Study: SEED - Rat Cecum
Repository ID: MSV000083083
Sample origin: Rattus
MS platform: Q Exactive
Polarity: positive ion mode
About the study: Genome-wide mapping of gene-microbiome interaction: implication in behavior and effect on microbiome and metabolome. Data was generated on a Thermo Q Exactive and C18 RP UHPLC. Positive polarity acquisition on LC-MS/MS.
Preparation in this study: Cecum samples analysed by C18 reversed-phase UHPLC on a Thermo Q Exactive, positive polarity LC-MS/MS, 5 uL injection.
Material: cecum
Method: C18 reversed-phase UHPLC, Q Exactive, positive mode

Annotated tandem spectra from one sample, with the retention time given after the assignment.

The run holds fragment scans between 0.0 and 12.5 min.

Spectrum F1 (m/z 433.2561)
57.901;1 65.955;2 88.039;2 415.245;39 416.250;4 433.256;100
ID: Composition C23H38NaO6+; not identified further. (p = 0.93). RT = 3.1 min.
Assigned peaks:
- m/z 415.245 C23H36NaO5+ (loss of H2O)
- m/z 433.256 C23H38NaO6+ precursor

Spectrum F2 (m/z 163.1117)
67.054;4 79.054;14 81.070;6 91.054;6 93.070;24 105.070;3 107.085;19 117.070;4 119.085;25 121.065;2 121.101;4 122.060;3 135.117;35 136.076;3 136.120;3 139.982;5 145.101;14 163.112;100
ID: Composition C11H15O+; not identified further. (p = 1.00). RT = 2.7 min.
Assigned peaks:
- m/z 67.054 C5H7+ (loss of C6H8O)
- m/z 79.054 C6H7+ (loss of C5H8O)
- m/z 81.070 C6H9+ (loss of C5H6O)
- m/z 91.054 C7H7+ (loss of C4H8O)
- m/z 93.070 C7H9+ (loss of C4H6O)
- m/z 105.070 C8H9+ (loss of C3H6O)
- m/z 107.085 C8H11+ (loss of C3H4O)
- m/z 117.070 C9H9+ (loss of C2H6O)
- m/z 119.085 C9H11+ (loss of C2H4O)
- m/z 121.065 C8H9O+ (loss of C3H6)
- m/z 121.101 C9H13+ (loss of C2H2O)
- m/z 135.117 C10H15+ (loss of CO)
- m/z 145.101 C11H13+ (loss of H2O)
- m/z 163.112 C11H15O+ precursor

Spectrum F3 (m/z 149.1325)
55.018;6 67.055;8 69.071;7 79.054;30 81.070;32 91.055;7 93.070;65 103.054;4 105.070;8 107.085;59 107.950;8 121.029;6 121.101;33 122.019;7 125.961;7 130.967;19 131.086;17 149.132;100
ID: Composition C11H17+; not identified further. (p = 1.00). RT = 2.7 min.
Assigned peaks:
- m/z 67.055 C5H7+ (loss of C6H10)
- m/z 69.071 C5H9+ (loss of C6H8)
- m/z 79.054 C6H7+ (loss of C5H10)
- m/z 81.070 C6H9+ (loss of C5H8)
- m/z 91.055 C7H7+ (loss of C4H10)
- m/z 93.070 C7H9+ (loss of C4H8)
- m/z 105.070 C8H9+ (loss of C3H8)
- m/z 107.085 C8H11+ (loss of C3H6)
- m/z 121.101 C9H13+ (loss of C2H4)
- m/z 149.132 C11H17+ precursor

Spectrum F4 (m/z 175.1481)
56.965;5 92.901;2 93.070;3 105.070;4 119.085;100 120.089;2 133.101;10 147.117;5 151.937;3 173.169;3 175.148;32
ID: Composition C13H19+; not identified further. (p = 1.00). RT = 3.0 min.
Assigned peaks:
- m/z 105.070 C8H9+ (loss of C5H10)
- m/z 119.085 C9H11+ (loss of C4H8)
- m/z 133.101 C10H13+ (loss of C3H6)
- m/z 147.117 C11H15+ (loss of C2H4)
- m/z 175.148 C13H19+ precursor

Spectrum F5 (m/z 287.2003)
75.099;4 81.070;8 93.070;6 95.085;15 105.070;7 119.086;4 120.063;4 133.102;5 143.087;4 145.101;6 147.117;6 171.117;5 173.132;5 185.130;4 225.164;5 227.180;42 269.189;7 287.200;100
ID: Composition C19H27O2+; not identified further. (p = 0.99). RT = 2.6 min.
Assigned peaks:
- m/z 81.070 C6H9+
- m/z 93.070 C7H9+ (loss of C12H18O2)
- m/z 95.085 C7H11+ (loss of C12H16O2)
- m/z 105.070 C8H9+ (loss of C11H18O2)
- m/z 119.086 C9H11+ (loss of C10H16O2)
- m/z 133.102 C10H13+ (loss of C9H14O2)
- m/z 145.101 C11H13+ (loss of C8H14O2)
- m/z 147.117 C11H15+ (loss of C8H12O2)
- m/z 171.117 C13H15+ (loss of C6H12O2)
- m/z 173.132 C13H17+ (loss of C6H10O2)
- m/z 225.164 C17H21+ (loss of C2H6O2)
- m/z 227.180 C17H23+ (loss of C2H4O2)
- m/z 287.200 C19H27O2+ precursor

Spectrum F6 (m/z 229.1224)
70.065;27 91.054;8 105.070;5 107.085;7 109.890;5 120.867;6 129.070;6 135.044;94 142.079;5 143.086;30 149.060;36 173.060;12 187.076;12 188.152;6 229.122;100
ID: Precursor ion composition C15H17O2+; no structure assigned. RT = 3.0 min.
Assigned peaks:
- m/z 91.054 C7H7+ (loss of C8H10O2)
- m/z 105.070 C8H9+ (loss of C7H8O2)
- m/z 107.085 C8H11+ (loss of C7H6O2)
- m/z 129.070 C10H9+ (loss of C5H8O2)
- m/z 135.044 C8H7O2+ (loss of C7H10)
- m/z 143.086 C11H11+ (loss of C4H6O2)
- m/z 149.060 C9H9O2+ (loss of C6H8)
- m/z 173.060 C11H9O2+ (loss of C4H8)
- m/z 187.076 C12H11O2+ (loss of C3H6)
- m/z 229.122 C15H17O2+ precursor

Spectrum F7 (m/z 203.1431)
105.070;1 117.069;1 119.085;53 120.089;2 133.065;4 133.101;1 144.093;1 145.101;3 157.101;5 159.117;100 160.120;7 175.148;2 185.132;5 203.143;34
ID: Composition C14H19O+; not identified further. Possibly formed in the source. (p = 0.99). RT = 2.9 min.
Assigned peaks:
- m/z 119.085 C9H11+ (loss of C5H8O)
- m/z 133.065 C9H9O+ (loss of C5H10)
- m/z 157.101 C12H13+ (loss of C2H6O)
- m/z 159.117 C12H15+ (loss of C2H4O)
- m/z 185.132 C14H17+ (loss of H2O)
- m/z 203.143 C14H19O+ precursor

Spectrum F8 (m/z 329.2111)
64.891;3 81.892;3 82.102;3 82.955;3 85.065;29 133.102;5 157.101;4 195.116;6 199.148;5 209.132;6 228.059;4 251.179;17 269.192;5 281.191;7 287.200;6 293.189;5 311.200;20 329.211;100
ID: Composition C21H29O3+; not identified further. (p = 1.00). RT = 2.8 min.
Assigned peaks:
- m/z 85.065 C5H9O+
- m/z 133.102 C10H13+ (loss of C11H16O3)
- m/z 157.101 C12H13+ (loss of C9H16O3)
- m/z 195.116 C15H15+ (loss of C6H14O3)
- m/z 199.148 C15H19+ (loss of C6H10O3)
- m/z 209.132 C16H17+ (loss of C5H12O3)
- m/z 251.179 C19H23+ (loss of C2H6O3)
- m/z 281.191 C20H25O+ (loss of CH4O2)
- m/z 287.200 C19H27O2+ (loss of C2H2O)
- m/z 293.189 C21H25O+ (loss of 2 H2O)
- m/z 311.200 C21H27O2+ (loss of H2O)
- m/z 329.211 C21H29O3+ precursor

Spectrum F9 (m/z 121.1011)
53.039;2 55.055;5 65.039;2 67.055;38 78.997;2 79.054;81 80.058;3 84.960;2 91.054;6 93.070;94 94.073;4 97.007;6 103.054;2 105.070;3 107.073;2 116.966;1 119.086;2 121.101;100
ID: Composition C9H13+; not identified further. (p = 1.00). RT = 2.7 min.
Assigned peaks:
- m/z 55.055 C4H7+ (loss of C5H6)
- m/z 67.055 C5H7+ (loss of C4H6)
- m/z 79.054 C6H7+ (loss of C3H6)
- m/z 91.054 C7H7+ (loss of C2H6)
- m/z 93.070 C7H9+ (loss of C2H4)
- m/z 121.101 C9H13+ precursor

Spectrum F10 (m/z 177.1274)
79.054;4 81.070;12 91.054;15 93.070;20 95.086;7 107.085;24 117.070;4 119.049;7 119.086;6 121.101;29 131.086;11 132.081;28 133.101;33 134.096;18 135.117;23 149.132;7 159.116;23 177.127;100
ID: Composition C12H17O+; not identified further. (p = 1.00). RT = 2.7 min.
Possible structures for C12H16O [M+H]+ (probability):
- CC(C)c1ccc(CCC=O)cc1 (0.10)
- not listed (0.90)
Assigned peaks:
- m/z 79.054 C6H7+ (loss of C6H10O)
- m/z 81.070 C6H9+ (loss of C6H8O)
- m/z 91.054 C7H7+ (loss of C5H10O)
- m/z 93.070 C7H9+ (loss of C5H8O)
- m/z 95.086 C7H11+ (loss of C5H6O)
- m/z 107.085 C8H11+ (loss of C4H6O)
- m/z 117.070 C9H9+ (loss of C3H8O)
- m/z 119.049 C8H7O+ (loss of C4H10)
- m/z 119.086 C9H11+ (loss of C3H6O)
- m/z 121.101 C9H13+ (loss of C3H4O)
- m/z 131.086 C10H11+ (loss of C2H6O)
- m/z 133.101 C10H13+ (loss of C2H4O)
- m/z 135.117 C10H15+ (loss of C2H2O)
- m/z 149.132 C11H17+ (loss of CO)
- m/z 159.116 C12H15+ (loss of H2O)
- m/z 177.127 C12H17O+ precursor

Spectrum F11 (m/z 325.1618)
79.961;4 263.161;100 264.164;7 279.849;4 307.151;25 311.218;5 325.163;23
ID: Ion C15H26NaO6+, likely [M+Na]+ of C15H26O6; structure open. (p = 0.99). RT = 2.9 min.
Assigned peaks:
- m/z 263.161 C14H24NaO3+ (loss of CH2O3)
- m/z 307.151 C15H24NaO5+ (loss of H2O)
- m/z 325.163 C15H26NaO6+ precursor

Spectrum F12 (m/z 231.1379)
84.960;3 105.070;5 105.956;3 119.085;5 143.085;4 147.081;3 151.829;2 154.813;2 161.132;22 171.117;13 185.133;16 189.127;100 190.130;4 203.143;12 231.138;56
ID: Composition C15H19O2+; not identified further. (p = 1.00). RT = 3.0 min.
Assigned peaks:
- m/z 105.070 C8H9+ (loss of C7H10O2)
- m/z 119.085 C9H11+ (loss of C6H8O2)
- m/z 143.085 C11H11+ (loss of C4H8O2)
- m/z 161.132 C12H17+ (loss of C3H2O2)
- m/z 171.117 C13H15+ (loss of C2H4O2)
- m/z 185.133 C14H17+ (loss of CH2O2)
- m/z 189.127 C13H17O+ (loss of C2H2O)
- m/z 203.143 C14H19O+ (loss of CO)
- m/z 231.138 C15H19O2+ precursor

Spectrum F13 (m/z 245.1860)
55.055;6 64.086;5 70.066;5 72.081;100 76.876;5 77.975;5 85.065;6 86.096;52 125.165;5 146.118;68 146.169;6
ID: Ion C12H25N2O3+, likely [M+H]+ of C12H24N2O3; structure open. Likely class: Carboxylic acids and derivatives. (p = 0.98). RT = 2.7 min.
Assigned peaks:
- m/z 55.055 C4H7+ (loss of C8H18N2O3)
- m/z 70.066 C4H8N+ (loss of C8H17NO3)
- m/z 72.081 C4H10N+ (loss of C8H15NO3)
- m/z 85.065 C5H9O+ (loss of C7H16N2O2)
- m/z 86.096 C5H12N+ (loss of C7H13NO3)
- m/z 146.118 C7H16NO2+ (loss of C5H9NO)

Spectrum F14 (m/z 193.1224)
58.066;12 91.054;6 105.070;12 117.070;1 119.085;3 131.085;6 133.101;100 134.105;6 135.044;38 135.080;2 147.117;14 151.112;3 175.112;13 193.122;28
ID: Composition C12H17O2+; not identified further. (p = 1.00). RT = 2.6 min.
Assigned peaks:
- m/z 91.054 C7H7+ (loss of C5H10O2)
- m/z 105.070 C8H9+ (loss of C4H8O2)
- m/z 131.085 C10H11+ (loss of C2H6O2)
- m/z 133.101 C10H13+ (loss of C2H4O2)
- m/z 135.044 C8H7O2+ (loss of C4H10)
- m/z 147.117 C11H15+ (loss of CH2O2)
- m/z 175.112 C12H15O+ (loss of H2O)
- m/z 193.122 C12H17O2+ precursor

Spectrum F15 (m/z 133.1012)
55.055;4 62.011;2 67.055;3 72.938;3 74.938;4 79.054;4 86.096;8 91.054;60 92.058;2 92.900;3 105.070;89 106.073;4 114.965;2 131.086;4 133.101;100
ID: Composition C10H13+; not identified further. (p = 1.00). RT = 2.8 min.
Assigned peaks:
- m/z 55.055 C4H7+ (loss of C6H6)
- m/z 79.054 C6H7+ (loss of C4H6)
- m/z 91.054 C7H7+ (loss of C3H6)
- m/z 105.070 C8H9+ (loss of C2H4)
- m/z 133.101 C10H13+ precursor

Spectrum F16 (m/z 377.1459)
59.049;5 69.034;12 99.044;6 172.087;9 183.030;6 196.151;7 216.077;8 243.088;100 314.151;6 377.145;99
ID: Riboflavin, C17H20N4O6, [M+H]+, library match (level 2). SMILES Cc1cc2nc3c(=O)[nH]c(=O)nc-3n(CC(O)C(O)C(O)CO)c2cc1C. Compound class: Organoheterocyclic compounds / Pteridines and derivatives. RT = 2.5 min.
Assigned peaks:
- m/z 69.034 C4H5O+
- m/z 99.044 C5H7O2+
- m/z 172.087 C10H10N3+
- m/z 216.077 C11H10N3O2+ (loss of C6H11NO4)
- m/z 243.088 C12H11N4O2+ from *n1c2nc(=O)[nH]c(=O)c-2nc2cc(C)c(C)cc21
- m/z 377.145 C17H21N4O6+ precursor

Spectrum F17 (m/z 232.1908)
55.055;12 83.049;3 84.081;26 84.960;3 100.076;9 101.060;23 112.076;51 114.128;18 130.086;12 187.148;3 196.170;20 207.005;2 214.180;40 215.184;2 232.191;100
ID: Ion C12H26NO3+, likely [M+H]+ of C12H25NO3; structure open. (p = 0.99). RT = 2.7 min.
Assigned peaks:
- m/z 55.055 C4H7+ (loss of C8H19NO3)
- m/z 83.049 C5H7O+ (loss of C7H19NO2)
- m/z 84.081 C5H10N+ (loss of C7H16O3)
- m/z 100.076 C5H10NO+ (loss of C7H16O2)
- m/z 101.060 C5H9O2+ (loss of C7H17NO)
- m/z 112.076 C6H10NO+ (loss of C6H16O2)
- m/z 114.128 C7H16N+ (loss of C5H10O3)
- m/z 130.086 C6H12NO2+ (loss of C6H14O)
- m/z 196.170 C12H22NO+ (loss of 2 H2O)
- m/z 214.180 C12H24NO2+ (loss of H2O)
- m/z 232.191 C12H26NO3+ precursor

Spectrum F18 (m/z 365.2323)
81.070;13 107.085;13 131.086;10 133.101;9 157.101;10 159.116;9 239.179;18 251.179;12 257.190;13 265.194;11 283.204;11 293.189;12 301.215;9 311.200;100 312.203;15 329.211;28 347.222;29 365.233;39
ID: Level 3: related to the [M+H]+ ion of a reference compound, CC(CCC(=O)O)C1CCC2C3C(=O)C(O)C4CC(O)CCC4(C)C3CCC12C, with -C3H6 (-42.0470 Da). 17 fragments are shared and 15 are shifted. Formula C21H32O5, [M+H]+. The link is tentative. RT = 3.0 min.
Assigned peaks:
- m/z 81.070 C6H9+
- m/z 107.085 C8H11+
- m/z 131.086 C10H11+
- m/z 133.101 C10H13+
- m/z 157.101 C12H13+
- m/z 159.116 C12H15+
- m/z 239.179 C18H23+ (loss of C3H10O5)
- m/z 251.179 C19H23+ (loss of C2H10O5)
- m/z 265.194 C20H25+ (loss of CH8O5)
- m/z 293.189 C21H25O+ (loss of H8O4)
- m/z 301.215 C20H29O2+ (loss of CH2O2 + H2O)
- m/z 311.200 C21H27O2+ (loss of 3 H2O)
- m/z 329.211 C21H29O3+ (loss of 2 H2O)
- m/z 347.222 C21H31O4+ (loss of H2O)
- m/z 365.233 C21H33O5+ precursor

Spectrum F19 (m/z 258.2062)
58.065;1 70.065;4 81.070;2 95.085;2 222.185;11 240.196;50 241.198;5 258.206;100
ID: Ion C14H28NO3+, likely [M+H]+ of C14H27NO3; structure open. (p = 0.95). RT = 2.6 min.
Possible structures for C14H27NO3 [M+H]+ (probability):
- CC1NC(CCCCCCCC(=O)O)CCC1O (0.21)
- not listed (0.79)
Assigned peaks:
- m/z 70.065 C4H8N+ (loss of C10H20O3)
- m/z 222.185 C14H24NO+ (loss of 2 H2O)
- m/z 240.196 C14H26NO2+ (loss of H2O)
- m/z 258.206 C14H28NO3+ precursor

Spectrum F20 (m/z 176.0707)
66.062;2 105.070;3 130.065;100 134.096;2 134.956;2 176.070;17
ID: Ion C10H10NO2+, likely [M+H]+ of C10H9NO2; structure open. (p = 0.98). RT = 3.2 min.
Possible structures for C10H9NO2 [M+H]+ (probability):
- Indole-3-acetic acid, O=C(O)Cc1c[nH]c2ccccc12 (0.27)
- not listed (0.73)
Assigned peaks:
- m/z 130.065 C9H8N+ (loss of CH2O2)
- m/z 176.070 C10H10NO2+ precursor

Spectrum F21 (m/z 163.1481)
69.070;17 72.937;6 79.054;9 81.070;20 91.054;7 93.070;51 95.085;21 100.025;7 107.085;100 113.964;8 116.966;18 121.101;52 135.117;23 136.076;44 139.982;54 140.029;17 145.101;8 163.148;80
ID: Composition C12H19+; not identified further. (p = 0.96). RT = 2.9 min.
Assigned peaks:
- m/z 69.070 C5H9+ (loss of C7H10)
- m/z 79.054 C6H7+ (loss of C6H12)
- m/z 81.070 C6H9+ (loss of C6H10)
- m/z 91.054 C7H7+ (loss of C5H12)
- m/z 93.070 C7H9+ (loss of C5H10)
- m/z 95.085 C7H11+ (loss of C5H8)
- m/z 107.085 C8H11+ (loss of C4H8)
- m/z 121.101 C9H13+ (loss of C3H6)
- m/z 135.117 C10H15+ (loss of C2H4)
- m/z 163.148 C12H19+ precursor

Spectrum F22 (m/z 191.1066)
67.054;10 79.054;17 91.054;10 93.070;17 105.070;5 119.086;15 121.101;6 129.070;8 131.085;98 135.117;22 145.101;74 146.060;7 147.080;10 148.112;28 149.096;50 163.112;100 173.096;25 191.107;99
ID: Composition C12H15O2+; not identified further. Possibly formed in the source. (p = 1.00). RT = 2.6 min.
Assigned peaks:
- m/z 67.054 C5H7+ (loss of C7H8O2)
- m/z 79.054 C6H7+ (loss of C6H8O2)
- m/z 91.054 C7H7+ (loss of C5H8O2)
- m/z 93.070 C7H9+ (loss of C5H6O2)
- m/z 105.070 C8H9+ (loss of C4H6O2)
- m/z 119.086 C9H11+ (loss of C3H4O2)
- m/z 121.101 C9H13+ (loss of C3H2O2)
- m/z 129.070 C10H9+ (loss of C2H6O2)
- m/z 131.085 C10H11+ (loss of C2H4O2)
- m/z 135.117 C10H15+ (loss of C2O2)
- m/z 145.101 C11H13+ (loss of CH2O2)
- m/z 147.080 C10H11O+ (loss of C2H4O)
- m/z 149.096 C10H13O+ (loss of C2H2O)
- m/z 163.112 C11H15O+ (loss of CO)
- m/z 173.096 C12H13O+ (loss of H2O)
- m/z 191.107 C12H15O2+ precursor

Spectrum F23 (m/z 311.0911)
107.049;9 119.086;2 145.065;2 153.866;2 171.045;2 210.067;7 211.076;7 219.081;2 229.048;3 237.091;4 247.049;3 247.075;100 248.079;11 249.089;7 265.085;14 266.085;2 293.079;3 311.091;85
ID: Ion C18H15O5+, likely [M+H]+ of C18H14O5; structure open. (p = 0.97). RT = 3.2 min.
Assigned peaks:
- m/z 107.049 C7H7O+
- m/z 211.076 C14H11O2+ (loss of C4H4O3)
- m/z 247.075 C17H11O2+ (loss of CH2O2 + H2O)
- m/z 265.085 C17H13O3+ (loss of CH2O2)
- m/z 311.091 C18H15O5+ precursor

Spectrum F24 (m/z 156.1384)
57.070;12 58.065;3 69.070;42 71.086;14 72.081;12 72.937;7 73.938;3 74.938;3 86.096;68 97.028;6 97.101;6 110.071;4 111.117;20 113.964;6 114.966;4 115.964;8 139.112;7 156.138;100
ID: Composition C9H18NO+; not identified further. (p = 1.00). RT = 2.8 min.
Assigned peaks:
- m/z 57.070 C4H9+ (loss of C5H9NO)
- m/z 58.065 C3H8N+ (loss of C6H10O)
- m/z 69.070 C5H9+ (loss of C4H9NO)
- m/z 71.086 C5H11+ (loss of C4H7NO)
- m/z 72.081 C4H10N+ (loss of C5H8O)
- m/z 86.096 C5H12N+ (loss of C4H6O)
- m/z 97.101 C7H13+ (loss of C2H5NO)
- m/z 111.117 C8H15+ (loss of CH3NO)
- m/z 139.112 C9H15O+ (loss of NH3)
- m/z 156.138 C9H18NO+ precursor

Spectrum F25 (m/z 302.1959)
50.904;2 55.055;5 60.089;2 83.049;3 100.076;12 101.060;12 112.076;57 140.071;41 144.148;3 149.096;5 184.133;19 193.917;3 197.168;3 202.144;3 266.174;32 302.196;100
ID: Ion C15H28NO5+, likely [M+H]+ of C15H27NO5; structure open. (p = 0.92). RT = 2.6 min.
Assigned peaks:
- m/z 55.055 C4H7+
- m/z 83.049 C5H7O+
- m/z 100.076 C5H10NO+
- m/z 101.060 C5H9O2+
- m/z 112.076 C6H10NO+ (loss of C9H18O4)
- m/z 140.071 C7H10NO2+ (loss of C8H18O3)
- m/z 149.096 C10H13O+ (loss of C5H15NO4)
- m/z 184.133 C10H18NO2+ (loss of C5H10O3)
- m/z 202.144 C10H20NO3+ (loss of C5H8O2)
- m/z 266.174 C15H24NO3+ (loss of 2 H2O)
- m/z 302.196 C15H28NO5+ precursor

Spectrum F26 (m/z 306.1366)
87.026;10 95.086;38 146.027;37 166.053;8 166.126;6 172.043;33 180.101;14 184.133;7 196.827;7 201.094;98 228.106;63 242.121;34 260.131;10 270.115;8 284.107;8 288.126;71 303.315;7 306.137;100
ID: Ion C13H24NO5S+, likely [M+H]+ of C13H23NO5S; structure open. Likely class: Carboxylic acids and derivatives. (p = 0.98). RT = 3.1 min.
Assigned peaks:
- m/z 87.026 C4H7S+
- m/z 95.086 C7H11+
- m/z 146.027 C5H8NO2S+ (loss of C8H16O3)
- m/z 166.053 C5H12NO3S+ (loss of C8H12O2)
- m/z 172.043 C7H10NO2S+ (loss of C6H14O3)
- m/z 180.101 C10H14NO2+ (loss of C3H10O3S)
- m/z 184.133 C10H18NO2+ (loss of C3H6O3S)
- m/z 201.094 C10H17O2S+ (loss of C3H7NO3)
- m/z 242.121 C12H20NO2S+ (loss of CH2O2 + H2O)
- m/z 260.131 C12H22NO3S+ (loss of CH2O2)
- m/z 270.115 C13H20NO3S+ (loss of 2 H2O)
- m/z 288.126 C13H22NO4S+ (loss of H2O)
- m/z 306.137 C13H24NO5S+ precursor

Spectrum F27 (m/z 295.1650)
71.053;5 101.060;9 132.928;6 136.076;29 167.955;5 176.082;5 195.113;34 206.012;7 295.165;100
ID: Composition C15H23N2O4+; not identified further. (p = 0.99). RT = 1.9 min.
Assigned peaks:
- m/z 101.060 C5H9O2+ (loss of C10H14N2O2)
- m/z 136.076 C8H10NO+ (loss of C7H13NO3)
- m/z 195.113 C10H15N2O2+ (loss of C5H8O2)
- m/z 295.165 C15H23N2O4+ precursor

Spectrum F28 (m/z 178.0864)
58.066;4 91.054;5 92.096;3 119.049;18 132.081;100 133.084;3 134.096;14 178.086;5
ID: Ion C10H12NO2+, likely [M+H]+ of C10H11NO2; structure open. (p = 0.95). RT = 2.6 min.
Possible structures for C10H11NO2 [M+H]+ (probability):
- 1,2,3,4-Tetrahydroisoquinoline-3-carboxylic acid, O=C(O)C1Cc2ccccc2CN1 (0.12)
- O=C(O)C1NCCc2ccccc21 (0.03)
- not listed (0.85)
Assigned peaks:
- m/z 91.054 C7H7+ (loss of C3H5NO2)
- m/z 119.049 C8H7O+ (loss of C2H5NO)
- m/z 132.081 C9H10N+ (loss of CH2O2)
- m/z 134.096 C9H12N+ (loss of CO2)
- m/z 178.086 C10H12NO2+ precursor

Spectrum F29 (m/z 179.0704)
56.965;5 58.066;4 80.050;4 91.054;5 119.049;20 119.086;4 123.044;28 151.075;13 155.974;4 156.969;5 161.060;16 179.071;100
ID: Composition C10H11O3+; not identified further. (p = 1.00). RT = 2.3 min.
Assigned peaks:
- m/z 91.054 C7H7+ (loss of C3H4O3)
- m/z 119.049 C8H7O+ (loss of C2H4O2)
- m/z 123.044 C7H7O2+ (loss of C3H4O)
- m/z 151.075 C9H11O2+ (loss of CO)
- m/z 161.060 C10H9O2+ (loss of H2O)
- m/z 179.071 C10H11O3+ precursor
